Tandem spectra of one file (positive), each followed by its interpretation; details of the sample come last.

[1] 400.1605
273.1127,39(C16H17O4+) 301.1079,43(C17H17O5+) 301.1437,37 319.1180,73(C17H19O6+) 329.1025,31(C18H17O6+) 329.1392,27 337.1292,46(C17H21O7+) 347.1127,57(C18H19O7+) 347.1497,47 365.1238,100(C18H21O8+) 365.1678,27 382.1532,26 383.1317,53 400.1583,35(C18H26NO9+ precursor)
Interpretation: The ion is C18H26NO9+. Elutes at 3.7 min.

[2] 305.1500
97.0648,3 157.1015,2 171.1174,2 199.1236,2 214.1089,2 227.1189,16(C14H15N2O+) 241.1211,2 245.1281,5(C14H17N2O2+) 255.1131,7(C15H15N2O2+) 259.1439,3 273.1238,87(C15H17N2O3+) 287.1007,3 287.1393,30(C16H19N2O3+) 305.1503,100(C16H21N2O4+ precursor)
Interpretation: The ion is C16H21N2O4+. Elutes at 3.8 min.

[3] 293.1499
124.0759,9(C7H10NO+) 176.1071,11(C11H14NO+) 187.0880,7 202.1227,17(C13H16NO+) 204.1387,24(C13H18NO+) 206.1036,17 230.1178,9(C14H16NO2+) 247.1439,13(C14H19N2O2+) 248.1284,39(C14H18NO3+) 261.1237,39(C14H17N2O3+) 275.1016,7 275.1388,23(C15H19N2O3+) 276.1229,16(C15H18NO4+) 293.1502,100(C15H21N2O4+ precursor)
Interpretation: The ion is C15H21N2O4+. Elutes at 3.8 min.

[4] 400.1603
231.1021,27(C14H15O3+) 273.1129,43(C16H17O4+) 291.1233,31(C16H19O5+) 301.1073,45(C17H17O5+) 301.1436,42 319.1179,69(C17H19O6+) 319.1547,30 329.1397,29 337.1291,52(C17H21O7+) 347.1127,66(C18H19O7+) 347.1501,44 365.1237,100(C18H21O8+) 365.1614,40 383.1320,51
Interpretation: The ion is C18H26NO9+. Elutes at 3.9 min.

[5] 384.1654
215.1066,27(C14H15O2+) 257.1173,30(C16H17O3+) 285.1128,41(C17H17O4+) 303.1234,53(C17H19O5+) 320.1162,35 321.1350,43 331.1185,69(C18H19O6+) 331.1554,30 348.1063,29 349.1293,100(C18H21O7+) 366.1198,56 366.1573,50 367.1393,68(C18H23O8+) 384.1620,44(C18H26NO8+ precursor)
Interpretation: Likely formula C18H22O8 ([M+NH4]+, ion C18H26NO8+). Elutes at 3.9 min.

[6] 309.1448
147.1170,20(C11H15+) 175.1118,17(C12H15O+) 201.0910,16(C13H13O2+) 203.1058,17 217.1211,13 218.1180,45(C13H16NO2+) 245.1277,26(C14H17N2O2+) 246.1128,79(C14H16NO3+) 263.1343,14 274.1075,17(C15H16NO4+) 277.1189,14(C14H17N2O4+) 291.1322,40 292.1180,65(C15H18NO5+) 309.1439,100(C15H21N2O5+ precursor)
Interpretation: The ion is C15H21N2O5+. Elutes at 3.9 min.

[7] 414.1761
269.1178,29(C17H17O3+) 287.1283,43(C17H19O4+) 305.1392,27(C17H21O5+) 315.1230,59(C18H19O5+) 333.0964,30(C17H17O7+) 333.1339,75(C18H21O6+) 343.1180,43(C19H19O6+) 351.1452,44(C18H23O7+) 361.1285,81(C19H21O7+) 361.1665,30 379.1013,53 379.1393,100(C19H23O8+) 397.1549,59 414.1787,40(C19H28NO9+ precursor)
Interpretation: Likely formula C19H24O9 ([M+NH4]+, ion C19H28NO9+). Elutes at 3.9 min.

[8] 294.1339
160.0755,6(C10H10NO+) 174.0910,6(C11H12NO+) 188.0707,4 189.0780,5 202.0862,12(C12H12NO2+) 230.0814,5(C13H12NO3+) 230.1173,4 234.1129,8(C13H16NO3+) 248.1279,6(C14H18NO3+) 262.1077,100(C14H16NO4+) 276.0882,3 276.1239,10(C15H18NO4+) 276.1605,4 294.1341,55(C15H20NO5+ precursor)
Interpretation: Likely formula C15H19NO5 ([M+H]+, ion C15H20NO5+). Elutes at 3.9 min.

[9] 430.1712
141.0550,39(C7H9O3+) 285.1127,34(C17H17O4+) 303.1230,43(C17H19O5+) 313.1077,32(C18H17O5+) 331.1180,63(C18H19O6+) 335.1128,31(C17H19O7+) 349.1284,84(C18H21O7+) 359.1124,41(C19H19O7+) 367.1398,41(C18H23O8+) 377.1219,92 377.1638,35 395.1333,100(C19H23O9+) 413.1415,36 430.1655,36
Interpretation: Likely formula C19H24O10 ([M+NH4]+, ion C19H28NO10+). Elutes at 3.9 min.

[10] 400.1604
148.1123,25 255.1018,24(C16H15O3+) 273.1128,34(C16H17O4+) 291.1230,26(C16H19O5+) 301.1080,39(C17H17O5+) 301.1437,31 319.1178,65(C17H19O6+) 329.1392,24 337.1290,46(C17H21O7+) 347.1126,59(C18H19O7+) 347.1498,49 365.1236,100(C18H21O8+) 365.1612,26 383.1320,52
Interpretation: The ion is C18H26NO9+. Elutes at 4.0 min.

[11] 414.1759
241.1233,25(C16H17O2+) 273.1128,29(C16H17O4+) 287.1286,38(C17H19O4+) 315.1234,50(C18H19O5+) 333.0969,29(C17H17O7+) 333.1339,71(C18H21O6+) 343.1182,32(C19H19O6+) 351.1092,29 351.1436,35(C18H23O7+) 361.1288,74(C19H21O7+) 379.1008,35 379.1396,100(C19H23O8+) 397.1520,49 414.1807,36(C19H28NO9+ precursor)
Interpretation: Likely formula C19H24O9 ([M+NH4]+, ion C19H28NO9+). Elutes at 4.0 min.

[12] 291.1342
124.0759,32(C7H10NO+) 136.0758,4(C8H10NO+) 185.0962,5(C13H13O+) 199.1123,5(C14H15O+) 202.1228,5(C13H16NO+) 217.0981,5(C12H13N2O2+) 228.1023,5(C14H14NO2+) 245.1295,66(C14H17N2O2+) 246.1131,10(C14H16NO3+) 247.1446,6(C14H19N2O2+) 259.1091,5 273.1239,24(C15H17N2O3+) 274.1077,10(C15H16NO4+) 291.1349,100(C15H19N2O4+ precursor)
Interpretation: The ion is C15H19N2O4+. Elutes at 4.0 min.

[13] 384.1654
257.1175,24(C16H17O3+) 285.1124,35(C17H17O4+) 303.1231,67(C17H19O5+) 320.1161,22 321.1345,39(C17H21O6+) 331.1180,55(C18H19O6+) 331.1548,32 348.1483,23 348.2162,25 349.1292,100(C18H21O7+) 366.1209,34 366.1584,32 367.1402,73(C18H23O8+) 384.1700,43(C18H26NO8+ precursor)
Interpretation: Likely formula C18H22O8 ([M+NH4]+, ion C18H26NO8+). Elutes at 4.1 min.

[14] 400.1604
259.0971,25(C15H15O4+) 273.1128,35(C16H17O4+) 301.1074,45(C17H17O5+) 301.1434,35 319.1179,69(C17H19O6+) 319.1548,26 329.1023,22(C18H17O6+) 329.1395,28 337.1287,57(C17H21O7+) 347.1128,65(C18H19O7+) 347.1498,47 365.1235,100(C18H21O8+) 365.1613,36 383.1303,49
Interpretation: The ion is C18H26NO9+. Elutes at 4.1 min.

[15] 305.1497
122.0602,3 136.0760,3(C8H10NO+) 145.1015,2 157.1013,2 164.0705,2 171.1170,3(C13H15+) 199.1119,3(C14H15O+) 232.1333,5(C14H18NO2+) 259.1424,5 260.1287,3(C15H18NO3+) 261.1605,8(C15H21N2O2+) 273.1238,3 287.1394,66(C16H19N2O3+) 305.1506,100(C16H21N2O4+ precursor)
Interpretation: The ion is C16H21N2O4+. Elutes at 4.1 min.

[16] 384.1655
257.1179,31(C16H17O3+) 275.1282,24(C16H19O4+) 285.1129,31(C17H17O4+) 303.1231,75(C17H19O5+) 321.1337,48(C17H21O6+) 331.1179,62(C18H19O6+) 331.1552,31 348.1476,27 349.1291,100(C18H21O7+) 349.1658,29 366.1123,27 366.1580,42 367.1399,72(C18H23O8+) 384.1683,41(C18H26NO8+ precursor)
Interpretation: Likely formula C18H22O8 ([M+NH4]+, ion C18H26NO8+). Elutes at 4.2 min.

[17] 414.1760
227.1073,21(C15H15O2+) 245.1174,20(C15H17O3+) 273.1126,30(C16H17O4+) 287.1281,32(C17H19O4+) 305.1390,22(C17H21O5+) 315.1233,52(C18H19O5+) 333.1339,62(C18H21O6+) 343.1176,31(C19H19O6+) 343.1550,21 351.1448,39(C18H23O7+) 361.1285,72(C19H21O7+) 361.1665,29 379.1394,100(C19H23O8+) 397.1491,48(C19H25O9+)
Interpretation: Likely formula C19H24O9 ([M+NH4]+, ion C19H28NO9+). Elutes at 4.3 min.

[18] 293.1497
124.0758,14(C7H10NO+) 152.0708,19(C8H10NO2+) 159.1171,10(C12H15+) 173.0963,9(C12H13O+) 187.1126,10(C13H15O+) 202.1232,69(C13H16NO+) 203.1071,11(C13H15O2+) 218.1178,19(C13H16NO2+) 220.1336,95(C13H18NO2+) 258.1131,14(C15H16NO3+) 264.1234,100(C14H18NO4+) 275.1377,32 276.1480,12(C15H20N2O3+•) 293.1490,68(C15H21N2O4+ precursor)
Interpretation: Likely formula C15H20N2O4 ([M+H]+, ion C15H21N2O4+). Elutes at 4.3 min.

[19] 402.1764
261.1129,36(C15H17O4+) 275.1282,33(C16H19O4+) 285.1124,23(C17H17O4+) 289.1076,23(C16H17O5+) 303.1231,54(C17H19O5+) 307.1176,28(C16H19O6+) 321.0964,21(C16H17O7+) 321.1339,55(C17H21O6+) 331.1177,32(C18H19O6+) 339.1442,43(C17H23O7+) 349.1285,83(C18H21O7+) 367.1013,27 367.1390,100(C18H23O8+) 385.1505,32(C18H25O9+)
Interpretation: Likely formula C18H24O9 ([M+NH4]+, ion C18H28NO9+). Elutes at 4.4 min.

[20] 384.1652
257.1176,30(C16H17O3+) 275.1283,31(C16H19O4+) 285.1125,34(C17H17O4+) 285.1487,23 303.1230,69(C17H19O5+) 303.1596,24 321.1335,59(C17H21O6+) 331.1177,55(C18H19O6+) 331.1547,34 349.1284,100(C18H21O7+) 349.1660,40 366.1582,33 367.1397,79(C18H23O8+) 384.1675,32(C18H26NO8+ precursor)
Interpretation: Likely formula C18H22O8 ([M+NH4]+, ion C18H26NO8+). Elutes at 4.4 min.

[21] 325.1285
173.0964,56(C12H13O+) 187.1119,39(C13H15O+) 191.1069,40(C12H15O2+) 201.0908,47(C13H13O2+) 215.1070,50(C14H15O2+) 217.1227,40(C14H17O2+) 219.1017,42(C13H15O3+) 233.1174,48(C14H17O3+) 243.1016,41(C15H15O3+) 261.1128,81(C15H17O4+) 279.1224,57(C15H19O5+) 289.1075,45(C16H17O5+) 307.1183,69(C16H19O6+) 325.1270,100(C16H21O7+ precursor)
Interpretation: Likely formula C16H20O7 ([M+H]+, ion C16H21O7+). Elutes at 4.6 min.

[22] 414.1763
273.1126,27(C16H17O4+) 287.1284,33(C17H19O4+) 301.1078,25(C17H17O5+) 305.1387,30(C17H21O5+) 315.1229,48(C18H19O5+) 319.1176,24(C17H19O6+) 333.1336,65(C18H21O6+) 343.1176,26(C19H19O6+) 351.1443,55(C18H23O7+) 361.1282,69(C19H21O7+) 361.1661,39 379.1393,100(C19H23O8+) 379.1770,26 397.1479,52
Interpretation: Likely formula C19H24O9 ([M+NH4]+, ion C19H28NO9+). Elutes at 4.6 min.

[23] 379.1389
199.1118,16(C14H15O+) 241.1225,17(C16H17O2+) 269.1187,16 287.1287,25(C17H19O4+) 297.1124,17(C18H17O4+) 297.1490,17 315.1237,27(C18H19O5+) 315.1601,22 333.1349,20 343.1182,15(C19H19O6+) 343.1560,21 361.1295,36(C19H21O7+) 361.1696,25 379.1378,100(C19H23O8+ precursor)
Interpretation: The ion is C19H23O8+. Elutes at 4.7 min.

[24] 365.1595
171.1171,47(C13H15+) 215.1072,55(C14H15O2+) 229.1226,56(C15H17O2+) 243.1018,53(C15H15O3+) 257.1177,72(C16H17O3+) 275.1284,48(C16H19O4+) 285.1129,65(C17H17O4+) 285.1487,53(C18H21O3+) 303.1232,95(C17H19O5+) 303.1598,55(C18H23O4+) 321.1341,58(C17H21O6+) 331.1183,63(C18H19O6+) 331.1554,58 349.1293,100(C18H21O7+)
Interpretation: The ion is C19H25O7+. Elutes at 4.7 min.

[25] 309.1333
157.1014,27(C12H13+) 159.1170,27(C12H15+) 161.0962,31(C11H13O+) 175.1119,31(C12H15O+) 189.0910,27(C12H13O2+) 199.1118,25(C14H15O+) 203.1063,48(C13H15O2+) 217.1222,40(C14H17O2+) 231.1013,28(C14H15O3+) 245.1171,59(C15H17O3+) 263.1291,45 273.1132,32(C16H17O4+) 291.1247,58 309.1338,100(C16H21O6+ precursor)
Interpretation: Likely formula C16H20O6 ([M+H]+, ion C16H21O6+). Elutes at 4.7 min.

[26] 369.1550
173.0963,48(C12H13O+) 203.1067,54(C13H15O2+) 217.1224,54(C14H17O2+) 227.1069,48(C15H15O2+) 231.1017,54(C14H15O3+) 241.1227,56(C16H17O2+) 245.1171,62(C15H17O3+) 259.1331,85(C16H19O3+) 287.1281,92(C17H19O4+) 305.1388,100(C17H21O5+) 315.1229,51(C18H19O5+) 333.1336,86(C18H21O6+) 351.1449,96(C18H23O7+) 369.1528,95(C18H25O8+ precursor)
Interpretation: Likely formula C18H24O8 ([M+H]+, ion C18H25O8+). Elutes at 4.8 min.

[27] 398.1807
229.1228,19(C15H17O2+) 257.1171,20(C16H17O3+) 271.1333,26(C17H19O3+) 289.1439,20(C17H21O4+) 299.1282,35(C18H19O4+) 317.1387,53(C18H21O5+) 327.1231,17(C19H19O5+) 335.1497,39(C18H23O6+) 345.1335,53(C19H21O6+) 345.1708,18 363.1444,100(C19H23O7+) 380.1377,18 381.1562,61 398.1828,22(C19H28NO8+ precursor)
Interpretation: Likely formula C19H24O8 ([M+NH4]+, ion C19H28NO8+). Elutes at 4.8 min.

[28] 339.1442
157.1014,27(C12H13+) 173.0962,27(C12H13O+) 187.1120,33(C13H15O+) 215.1068,34(C14H15O2+) 229.1224,38(C15H17O2+) 233.1167,31(C14H17O3+) 247.1328,30(C15H19O3+) 257.1176,43(C16H17O3+) 261.1117,32(C15H17O4+) 275.1283,61(C16H19O4+) 293.1392,36(C16H21O5+) 303.1231,43(C17H19O5+) 321.1351,55 339.1433,100(C17H23O7+ precursor)
Interpretation: Likely formula C17H22O7 ([M+H]+, ion C17H23O7+). Elutes at 4.8 min.

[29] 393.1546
227.1075,13(C15H15O2+) 241.1226,16(C16H17O2+) 255.1386,15(C17H19O2+) 269.1183,14(C17H17O3+) 283.1334,19(C18H19O3+) 287.1284,14(C17H19O4+) 301.1440,19(C18H21O4+) 311.1285,20(C19H19O4+) 329.1393,28(C19H21O5+) 347.1509,22 357.1336,19(C20H21O6+) 357.1718,13 375.1446,36(C20H23O7+) 393.1545,100(C20H25O8+ precursor)
Interpretation: The ion is C20H25O8+. Elutes at 4.8 min.

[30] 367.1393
215.1071,32(C14H15O2+) 229.1220,36(C15H17O2+) 257.1175,39(C16H17O3+) 275.1284,33(C16H19O4+) 285.1128,34(C17H17O4+) 285.1487,29 303.1234,60(C17H19O5+) 303.1596,30 321.1350,35 331.1183,32(C18H19O6+) 331.1552,31 349.1287,61(C18H21O7+) 349.1674,32 367.1378,100(C18H23O8+ precursor)
Interpretation: The ion is C18H23O8+. Elutes at 4.8 min.

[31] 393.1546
241.1230,14(C16H17O2+) 255.1382,14(C17H19O2+) 265.1229,12(C18H17O2+) 269.1180,19(C17H17O3+) 283.1335,19(C18H19O3+) 287.1284,15(C17H19O4+) 301.1440,20(C18H21O4+) 311.1281,15(C19H19O4+) 329.1392,32(C19H21O5+) 347.1500,25(C19H23O6+) 357.1343,22(C20H21O6+) 375.1454,40(C20H23O7+) 375.1866,13 393.1548,100(C20H25O8+ precursor)
Interpretation: The ion is C20H25O8+. Elutes at 4.9 min.

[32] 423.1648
109.0648,30(C7H9O+) 119.0858,22(C9H11+) 157.1012,22(C12H13+) 253.1231,23(C17H17O2+) 267.1384,22(C18H19O2+) 295.1335,29(C19H19O3+) 313.1444,36(C19H21O4+) 341.1389,46(C20H21O5+) 345.1363,23 359.1499,48(C20H23O6+) 377.1636,28 387.1431,40(C21H23O7+) 405.1549,57(C21H25O8+) 423.1646,100(C21H27O9+ precursor)
Interpretation: Likely formula C21H26O9 ([M+H]+, ion C21H27O9+). Class: Prenol lipids. Elutes at 5.0 min.

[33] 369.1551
109.0649,40(C7H9O+) 199.1120,41(C14H15O+) 203.1067,38(C13H15O2+) 217.1222,43(C14H17O2+) 241.1221,41(C16H17O2+) 245.1171,56(C15H17O3+) 259.1331,72(C16H19O3+) 287.1282,80(C17H19O4+) 291.1234,42(C16H19O5+) 305.1390,100(C17H21O5+) 323.1502,42(C17H23O6+) 333.1337,83(C18H21O6+) 351.1442,97(C18H23O7+) 369.1533,93(C18H25O8+ precursor)
Interpretation: Likely formula C18H24O8 ([M+H]+, ion C18H25O8+). Elutes at 5.0 min.

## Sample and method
Source given for the study: environmental samples
Mass spectrometer: Q Exactive
Extract: solid phase extraction (PPL), methanol
Material: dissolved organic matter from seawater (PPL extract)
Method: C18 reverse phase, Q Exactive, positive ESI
Project: Lab ETNP 2017 and 2018
Accession: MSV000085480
